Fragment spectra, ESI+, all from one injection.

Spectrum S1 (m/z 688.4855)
Major, above 30% of base peak: 131.0703 [C6H11O3+] | Moderate, 10-30%: 103.0757 [C5H11O2+] / 117.0912 [C6H13O2+] / 175.1328 [C9H19O3+] | Minor, below 10%: 87.0446 / 89.0602 [C4H9O2+] / 101.0965 / 115.0756 [C6H11O2+] / 132.0736 / 133.0858 / 189.1121 [C9H17O4+] / 233.1745 / 247.1539 / 447.3463
Annotation: Ion C33H70NO13+, likely [M+NH4]+ of C33H66O13; structure open. Estimated probability 0.96. RT = 4.8 min.
Possible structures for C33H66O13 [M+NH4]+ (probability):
CC(O)COC(C)COC(C)COC(C)COC(C)COC(C)COC(C)COC(C)COC(C)COC(C)COC(C)C(=O)O (in silico): 12%
CC(O)COC(C)COC(C)COC(C)COC(C)COC(C)COC(C)COC(C)COC(C)COC(C)COCCC(=O)O: 6%
something else: 82%

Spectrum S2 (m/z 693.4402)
Major, above 30% of base peak: 621.4180 [C30H62NaO11+] / 693.4393 [precursor] | Moderate, 10-30%: 89.0588 / 622.4213 | Minor, below 10%: 83.0847 / 87.0432 / 133.0842 / 177.1122 / 184.0734 / 273.1663 / 331.2084 / 603.4086 [C30H60NaO10+] / 604.4125 / 623.4249
Annotation: Ion C33H66NaO13+, likely [M+Na]+ of C33H66O13; structure open. This ion alone may not settle the call. Estimated probability 0.91. RT = 4.8 min

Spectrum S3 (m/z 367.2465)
Major, above 30% of base peak: 79.0548 [C6H7+] / 81.0705 [C6H9+] / 83.0870 / 93.0704 [C7H9+] / 95.0860 [C7H11+] / 97.1017 [C7H13+] / 107.0858 [C8H11+] / 109.1015 [C8H13+] / 121.1014 [C9H13+] / 125.0964 [C8H13O+] / 133.1030 / 163.1116 [C11H15O+] / 165.1277 [C11H17O+] / 275.2003 [C18H27O2+]
Annotation: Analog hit: FA 18:2;O3 | [M+H-H2O]+ | delta +56.0262 | +C3H4O. Ion formula C21H35O5+. The formula is firmer than the structure. RT = 4.9 min

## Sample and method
Organism or sample type: Homo sapiens
Mass spectrometer: Q Exactive
Study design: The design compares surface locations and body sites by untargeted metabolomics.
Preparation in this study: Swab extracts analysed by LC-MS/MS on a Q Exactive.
Material: skin swab
Dataset: MS Human habitat Group 3
